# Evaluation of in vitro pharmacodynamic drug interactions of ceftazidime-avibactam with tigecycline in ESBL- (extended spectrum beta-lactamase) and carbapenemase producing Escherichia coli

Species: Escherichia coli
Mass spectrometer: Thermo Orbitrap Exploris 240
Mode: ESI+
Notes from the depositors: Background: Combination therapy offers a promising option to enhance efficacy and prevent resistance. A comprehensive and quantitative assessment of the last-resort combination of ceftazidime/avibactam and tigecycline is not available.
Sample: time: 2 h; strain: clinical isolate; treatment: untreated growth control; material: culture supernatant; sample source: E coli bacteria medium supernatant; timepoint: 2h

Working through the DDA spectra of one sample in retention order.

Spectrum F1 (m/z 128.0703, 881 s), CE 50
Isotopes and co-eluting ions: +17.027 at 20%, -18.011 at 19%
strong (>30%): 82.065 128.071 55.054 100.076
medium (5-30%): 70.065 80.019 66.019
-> Composition C6H10NO2+; not identified further.
Annotated peaks: 55.054 = C4H7+ (C2H3NO2 lost) | 70.065 = C4H8N+ (C2H2O2 lost) | 82.065 = C5H8N+ (CH2O2 lost) | 100.076 = C5H10NO+ (CO lost) | 128.071 = precursor

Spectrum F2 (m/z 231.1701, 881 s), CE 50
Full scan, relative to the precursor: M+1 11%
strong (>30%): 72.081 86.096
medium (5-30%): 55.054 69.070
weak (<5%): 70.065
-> C11H22N2O3, seen as [M+H]+. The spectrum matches ValylIsoleucine, CCC(C)C(NC(=O)C(N)C(C)C)C(=O)O (MSI level 2). Stereochemistry is not determined.
Annotated peaks: 55.054 = C4H7+ (C7H16N2O3 lost) | 70.065 = C4H8N+ (C7H15NO3 lost) | 72.081 = C4H10N+ (C7H13NO3 lost) | 86.096 = C5H12N+ (C6H11NO3 lost)

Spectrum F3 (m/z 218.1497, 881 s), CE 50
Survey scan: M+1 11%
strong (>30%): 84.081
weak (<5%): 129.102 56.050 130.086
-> Composition C9H20N3O3+; not identified further. Class: Carboxylic acids and derivatives.
Annotated peaks: 84.081 = C5H10N+ (C4H10N2O3 lost)

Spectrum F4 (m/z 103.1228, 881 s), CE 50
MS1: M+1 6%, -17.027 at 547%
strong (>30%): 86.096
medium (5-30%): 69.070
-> Best structure, with high confidence: Cadaverine, NCCCCCN (C5H14N2, [M+H]+). Class: Organonitrogen compounds.
Annotated peaks: 86.096 = C5H12N+ (NH3 lost)
Structure candidates for C5H14N2 [M+H]+, most likely first: Cadaverine, NCCCCCN: 0.91 | none of these: 0.09

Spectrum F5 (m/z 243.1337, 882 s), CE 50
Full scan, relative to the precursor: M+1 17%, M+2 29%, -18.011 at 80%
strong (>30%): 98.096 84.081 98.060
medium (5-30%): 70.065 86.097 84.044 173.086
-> Composition C11H19N2O4+; not identified further.
Annotated peaks: 70.065 = C4H8N+ (C7H11NO4 lost) | 84.044 = C4H6NO+ (C7H13NO3 lost) | 84.081 = C5H10N+ (C6H9NO4 lost) | 86.097 = C5H12N+ (C6H7NO4 lost) | 98.060 = C5H8NO+ (C6H11NO3 lost) | 98.096 = C6H12N+ (C5H7NO4 lost)

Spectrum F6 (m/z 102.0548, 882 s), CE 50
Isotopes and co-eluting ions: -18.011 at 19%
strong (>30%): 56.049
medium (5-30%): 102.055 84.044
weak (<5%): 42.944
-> Composition C4H8NO2+; not identified further. Possibly formed in the source.
Annotated peaks: 56.049 = C3H6N+ (CH2O2 lost) | 84.044 = C4H6NO+ (H2O lost) | 102.055 = precursor

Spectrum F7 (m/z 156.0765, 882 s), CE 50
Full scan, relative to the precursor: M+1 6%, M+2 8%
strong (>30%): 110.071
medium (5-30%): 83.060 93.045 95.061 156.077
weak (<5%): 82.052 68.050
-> Neutral formula C6H9N3O2 ([M+H]+); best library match histidine, SMILES NC(Cc1cnc[nH]1)C(=O)O.
Annotated peaks: 68.050 = C4H6N+ (C2H4N2O2 lost) | 83.060 = C4H7N2+ (C2H3NO2 lost) | 93.045 = C5H5N2+ (CH5NO2 lost) | 95.061 = C5H7N2+ (CH3NO2 lost) | 110.071 = C5H8N3+ histidine immonium | 156.077 = precursor

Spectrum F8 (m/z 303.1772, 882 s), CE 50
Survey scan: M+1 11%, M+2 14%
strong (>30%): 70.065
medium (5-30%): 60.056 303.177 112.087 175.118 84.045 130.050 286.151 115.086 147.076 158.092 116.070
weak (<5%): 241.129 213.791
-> Composition C11H23N6O4+; not identified further.
Annotated peaks: 70.065 = C4H8N+ | 84.045 = C4H6NO+ | 112.087 = C5H10N3+ (C6H13N3O4 lost) | 115.086 = C5H11N2O+ (C6H12N4O3 lost) | 116.070 = C5H10NO2+ (C6H13N5O2 lost) | 130.050 = C5H8NO3+ (C6H15N5O lost) | 147.076 = C5H11N2O3+ (C6H12N4O lost) | 158.092 = C6H12N3O2+ (C5H11N3O2 lost) | 175.118 = C6H15N4O2+ (C5H8N2O2 lost) | 241.129 = C10H17N4O3+ (CH6N2O lost) | 286.151 = C11H20N5O4+ (NH3 lost) | 303.177 = precursor

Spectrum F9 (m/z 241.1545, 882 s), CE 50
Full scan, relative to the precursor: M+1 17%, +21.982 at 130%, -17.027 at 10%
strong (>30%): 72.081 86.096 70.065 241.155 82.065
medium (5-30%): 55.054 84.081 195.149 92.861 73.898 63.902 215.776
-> Composition C12H21N2O3+; not identified further.
Annotated peaks: 55.054 = C4H7+ (C8H14N2O3 lost) | 70.065 = C4H8N+ (C8H13NO3 lost) | 72.081 = C4H10N+ (C8H11NO3 lost) | 82.065 = C5H8N+ (C7H13NO3 lost) | 84.081 = C5H10N+ (C7H11NO3 lost) | 86.096 = C5H12N+ (C7H9NO3 lost) | 195.149 = C11H19N2O+ (CH2O2 lost) | 241.155 = precursor

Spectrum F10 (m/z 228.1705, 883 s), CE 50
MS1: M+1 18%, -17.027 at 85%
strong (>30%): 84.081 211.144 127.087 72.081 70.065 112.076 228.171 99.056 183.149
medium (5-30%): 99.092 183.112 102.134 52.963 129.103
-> Composition C11H22N3O2+; not identified further.
Annotated peaks: 70.065 = C4H8N+ (C7H14N2O2 lost) | 72.081 = C4H10N+ (C7H12N2O2 lost) | 84.081 = C5H10N+ (C6H12N2O2 lost) | 99.092 = C5H11N2+ (C6H11NO2 lost) | 112.076 = C6H10NO+ (C5H12N2O lost) | 127.087 = C6H11N2O+ (C5H11NO lost) | 129.103 = C6H13N2O+ (C5H9NO lost) | 183.112 = C9H15N2O2+ (C2H7N lost) | 183.149 = C10H19N2O+ (CH3NO lost) | 211.144 = C11H19N2O2+ (NH3 lost) | 228.171 = precursor

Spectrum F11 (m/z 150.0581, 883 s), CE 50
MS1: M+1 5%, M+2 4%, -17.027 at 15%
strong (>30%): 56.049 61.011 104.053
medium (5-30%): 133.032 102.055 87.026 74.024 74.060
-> Putatively Methionine (C5H11NO2S, [M+H]+): CSCCC(N)C(=O)O.
Annotated peaks: 56.049 = C3H6N+ (C2H6O2S lost) | 61.011 = C2H5S+ (C3H7NO2 lost) | 74.024 = C2H4NO2+ (C3H8S lost) | 74.060 = C3H8NO+ (C2H4OS lost) | 87.026 = C4H7S+ (CH5NO2 lost) | 102.055 = C4H8NO2+ (CH4S lost) | 104.053 = C4H10NS+ (CH2O2 lost) | 133.032 = C5H9O2S+ (NH3 lost)

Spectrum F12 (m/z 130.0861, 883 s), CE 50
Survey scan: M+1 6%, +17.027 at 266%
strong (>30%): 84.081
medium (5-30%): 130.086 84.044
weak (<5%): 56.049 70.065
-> Composition C6H12NO2+; not identified further. Possibly formed in the source.
Annotated peaks: 84.044 = C4H6NO+ (C2H6O lost) | 84.081 = C5H10N+ (CH2O2 lost) | 130.086 = precursor
